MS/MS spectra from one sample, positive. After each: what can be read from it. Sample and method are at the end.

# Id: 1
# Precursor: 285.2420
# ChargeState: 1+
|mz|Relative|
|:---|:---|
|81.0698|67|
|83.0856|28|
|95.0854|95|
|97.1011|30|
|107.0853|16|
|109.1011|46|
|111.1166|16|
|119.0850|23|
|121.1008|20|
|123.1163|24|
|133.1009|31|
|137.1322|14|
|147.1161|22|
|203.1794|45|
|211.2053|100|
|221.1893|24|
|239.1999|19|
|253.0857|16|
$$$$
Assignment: C17H33O3+; most likely C17H32O3 as [M+H]+. No structure assigned. Confidence 0.74. Elutes at 351 s.
Fragment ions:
  81.0698 C6H9+
  83.0856 C6H11+
  95.0854 C7H11+
  97.1011 C7H13+
  107.0853 C8H11+
  109.1011 C8H13+
  111.1166 C8H15+
  119.0850 C9H11+
  123.1163 C9H15+
  137.1322 C10H17+
  147.1161 C11H15+
  203.1794 C15H23+
  211.2053 C14H27O+
  221.1893 C15H25O+
  239.1999 C15H27O2+

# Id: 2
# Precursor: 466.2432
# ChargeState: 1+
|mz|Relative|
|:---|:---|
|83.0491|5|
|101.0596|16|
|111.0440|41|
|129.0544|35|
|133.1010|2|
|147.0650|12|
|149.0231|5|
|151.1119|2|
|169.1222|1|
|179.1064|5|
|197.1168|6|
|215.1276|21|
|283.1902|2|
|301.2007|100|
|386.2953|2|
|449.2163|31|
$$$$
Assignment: C24H36NO8+; most likely C24H32O8 as [M+NH4]+. No structure assigned. Confidence 0.93. Elutes at 359 s.
Fragment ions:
  83.0491 C5H7O+
  101.0596 C5H9O2+
  111.0440 C6H7O2+
  129.0544 C6H9O3+
  147.0650 C6H11O4+
  149.0231 C8H5O3+
  179.1064 C11H15O2+
  197.1168 C11H17O3+
  215.1276 C11H19O4+
  301.2007 C16H29O5+
  449.2163 C24H33O8+

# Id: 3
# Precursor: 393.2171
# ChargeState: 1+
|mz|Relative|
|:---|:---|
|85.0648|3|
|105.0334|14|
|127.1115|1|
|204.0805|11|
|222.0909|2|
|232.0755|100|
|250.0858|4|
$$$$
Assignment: C24H29N2O3+; most likely C24H25NO3 as [M+NH4]+. No structure assigned. Class: Benzene and substituted derivatives. Confidence 0.96. Elutes at 376 s.
Fragment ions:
  105.0334 C7H5O+
  204.0805 C15H10N+
  232.0755 C16H10NO+

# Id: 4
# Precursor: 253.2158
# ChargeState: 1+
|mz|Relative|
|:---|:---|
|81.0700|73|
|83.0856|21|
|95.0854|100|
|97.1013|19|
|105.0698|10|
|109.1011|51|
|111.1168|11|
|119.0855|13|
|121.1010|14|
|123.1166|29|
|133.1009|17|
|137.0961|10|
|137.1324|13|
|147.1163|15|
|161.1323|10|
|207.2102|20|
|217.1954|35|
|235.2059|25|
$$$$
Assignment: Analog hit: FA 20:2 | [M+H]+ | delta -56.0626 | -C4H8. 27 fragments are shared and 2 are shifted. That gives C16H28O2 ([M+H]+). Suggests C4H8 fewer (shorter chain). Elutes at 377 s.
Fragment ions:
  81.0700 C6H9+
  83.0856 C6H11+
  95.0854 C7H11+
  97.1013 C7H13+
  105.0698 C8H9+
  109.1011 C8H13+
  111.1168 C8H15+
  119.0855 C9H11+
  123.1166 C9H15+
  137.0961 C9H13O+
  137.1324 C10H17+
  217.1954 C16H25+
  235.2059 C16H27O+

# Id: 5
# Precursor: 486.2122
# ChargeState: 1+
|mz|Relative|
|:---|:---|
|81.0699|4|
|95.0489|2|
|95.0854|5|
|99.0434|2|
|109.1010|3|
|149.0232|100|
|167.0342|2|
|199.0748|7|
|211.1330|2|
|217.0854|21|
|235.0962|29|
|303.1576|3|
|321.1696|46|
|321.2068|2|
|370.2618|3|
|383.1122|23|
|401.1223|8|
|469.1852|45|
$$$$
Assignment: C26H32NO8+; most likely C26H28O8 as [M+NH4]+. No structure assigned. Confidence 0.98. Elutes at 377 s.
Fragment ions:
  81.0699 C6H9+
  95.0854 C7H11+
  149.0232 C8H5O3+
  199.0748 C13H11O2+
  217.0854 C13H13O3+
  235.0962 C13H15O4+
  321.1696 C18H25O5+
  383.1122 C21H19O7+
  401.1223 C21H21O8+
  469.1852 C26H29O8+
Structure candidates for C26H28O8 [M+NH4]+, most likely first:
  0.27 CC1(C)COC(=O)c2ccccc2C(=O)OCC(C)(C)COC(=O)c2ccccc2C(=O)OC1
  0.09 CC1(C)COC(=O)c2ccc(cc2)C(=O)OCC(C)(C)COC(=O)c2ccc(cc2)C(=O)OC1
  0.08 CC1(C)COC(=O)c2cccc(c2)C(=O)OCC(C)(C)COC(=O)c2cccc(c2)C(=O)OC1
  0.07 O=C1OCCCCCOC(=O)c2ccc(cc2)C(=O)OCCCCCOC(=O)c2ccc1cc2
  0.49 not listed

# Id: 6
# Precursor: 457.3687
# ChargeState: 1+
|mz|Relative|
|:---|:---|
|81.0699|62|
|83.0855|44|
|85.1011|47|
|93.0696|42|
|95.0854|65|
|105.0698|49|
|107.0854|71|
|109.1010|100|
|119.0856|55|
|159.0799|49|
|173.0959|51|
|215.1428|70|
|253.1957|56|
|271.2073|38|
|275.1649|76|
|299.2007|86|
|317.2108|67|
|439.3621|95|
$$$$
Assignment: Composition C30H49O3+; not identified further. Confidence 1.00. Elutes at 425 s.
Fragment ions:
  81.0699 C6H9+
  83.0855 C6H11+
  85.1011 C6H13+
  93.0696 C7H9+
  95.0854 C7H11+
  105.0698 C8H9+
  107.0854 C8H11+
  109.1010 C8H13+
  119.0856 C9H11+
  159.0799 C11H11O+
  173.0959 C12H13O+
  215.1428 C15H19O+
  253.1957 C19H25+
  275.1649 C17H23O3+
  299.2007 C20H27O2+
  317.2108 C20H29O3+

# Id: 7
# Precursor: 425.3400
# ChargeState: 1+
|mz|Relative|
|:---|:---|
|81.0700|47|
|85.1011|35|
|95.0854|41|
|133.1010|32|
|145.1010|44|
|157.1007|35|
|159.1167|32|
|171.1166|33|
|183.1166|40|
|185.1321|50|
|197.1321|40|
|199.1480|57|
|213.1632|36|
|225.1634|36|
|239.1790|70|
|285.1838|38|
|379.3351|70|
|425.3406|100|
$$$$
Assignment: Composition C29H45O2+; not identified further. Confidence 0.93. Elutes at 430 s.
Fragment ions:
  81.0700 C6H9+
  85.1011 C6H13+
  95.0854 C7H11+
  145.1010 C11H13+
  157.1007 C12H13+
  159.1167 C12H15+
  171.1166 C13H15+
  183.1166 C14H15+
  185.1321 C14H17+
  197.1321 C15H17+
  199.1480 C15H19+
  213.1632 C16H21+
  225.1634 C17H21+
  239.1790 C18H23+
  285.1838 C19H25O2+
  379.3351 C28H43+
  425.3406 C29H45O2+ (precursor)

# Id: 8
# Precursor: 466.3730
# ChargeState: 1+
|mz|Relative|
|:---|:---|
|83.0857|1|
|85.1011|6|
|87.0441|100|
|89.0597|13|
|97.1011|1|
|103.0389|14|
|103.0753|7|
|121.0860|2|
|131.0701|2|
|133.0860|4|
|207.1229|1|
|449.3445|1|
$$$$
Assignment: C24H52NO7+; most likely C24H48O7 as [M+NH4]+. No structure assigned. Class: Carboxylic acids and derivatives. Confidence 0.88. Elutes at 434 s.
Fragment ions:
  85.1011 C6H13+
  87.0441 C4H7O2+
  103.0389 C4H7O3+
  103.0753 C5H11O2+
Structure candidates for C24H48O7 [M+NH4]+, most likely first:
  0.30 CCCCCCCCCCCCOCCOCCOCCOCCOCCOC(C)=O
  0.13 CCCCCCCCCCCCCCOCCOCCOCCOCCOCC(=O)O
  0.03 CCCCCCCCCCCCCCOC(=O)COCCOCCOCCOCCO (in silico)
  0.54 not listed

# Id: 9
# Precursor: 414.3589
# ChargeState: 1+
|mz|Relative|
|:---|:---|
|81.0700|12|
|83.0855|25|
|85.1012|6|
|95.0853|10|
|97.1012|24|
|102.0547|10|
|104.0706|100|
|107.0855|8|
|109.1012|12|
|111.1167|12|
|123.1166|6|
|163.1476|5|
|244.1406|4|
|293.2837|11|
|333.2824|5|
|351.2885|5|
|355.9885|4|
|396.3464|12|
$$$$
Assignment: Composition C24H48NO4+; not identified further. Class: Carboxylic acids and derivatives. Confidence 1.00. Elutes at 443 s.
Fragment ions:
  81.0700 C6H9+
  83.0855 C6H11+
  85.1012 C6H13+
  95.0853 C7H11+
  97.1012 C7H13+
  102.0547 C4H8NO2+
  104.0706 C4H10NO2+
  107.0855 C8H11+
  109.1012 C8H13+
  111.1167 C8H15+
  123.1166 C9H15+
  163.1476 C12H19+
  293.2837 C20H37O+
  351.2885 C22H39O3+
  396.3464 C24H46NO3+

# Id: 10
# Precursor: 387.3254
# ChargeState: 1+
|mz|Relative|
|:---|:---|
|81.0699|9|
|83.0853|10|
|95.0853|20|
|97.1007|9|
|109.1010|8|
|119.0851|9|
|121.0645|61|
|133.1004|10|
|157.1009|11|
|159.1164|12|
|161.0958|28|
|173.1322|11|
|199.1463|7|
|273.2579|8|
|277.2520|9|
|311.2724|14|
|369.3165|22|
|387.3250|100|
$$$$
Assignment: Composition C26H43O2+; not identified further. Confidence 0.98. Elutes at 469 s.
Fragment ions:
  81.0699 C6H9+
  83.0853 C6H11+
  95.0853 C7H11+
  97.1007 C7H13+
  109.1010 C8H13+
  119.0851 C9H11+
  121.0645 C8H9O+
  157.1009 C12H13+
  159.1164 C12H15+
  161.0958 C11H13O+
  173.1322 C13H17+
  273.2579 C20H33+
  277.2520 C19H33O+
  311.2724 C23H35+
  387.3250 C26H43O2+ (precursor)

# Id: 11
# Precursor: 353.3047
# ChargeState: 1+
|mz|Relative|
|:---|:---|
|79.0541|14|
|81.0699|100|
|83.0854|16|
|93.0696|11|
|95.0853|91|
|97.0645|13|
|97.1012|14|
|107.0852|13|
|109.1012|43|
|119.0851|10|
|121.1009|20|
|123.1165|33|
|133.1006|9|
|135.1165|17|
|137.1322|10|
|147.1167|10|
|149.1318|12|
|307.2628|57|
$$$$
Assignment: Composition C22H41O3+; not identified further. Confidence 0.99. Elutes at 477 s.
Fragment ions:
  79.0541 C6H7+
  81.0699 C6H9+
  83.0854 C6H11+
  93.0696 C7H9+
  95.0853 C7H11+
  97.0645 C6H9O+
  97.1012 C7H13+
  107.0852 C8H11+
  109.1012 C8H13+
  119.0851 C9H11+
  123.1165 C9H15+
  135.1165 C10H15+
  137.1322 C10H17+
  147.1167 C11H15+
  149.1318 C11H17+
  307.2628 C20H35O2+

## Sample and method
Organism listed for the study: Homo sapiens
Instrument: Q Exactive
Extract: ethanol
Material: surface swab
Setting: house
Title: Homechem LCMS data
Repository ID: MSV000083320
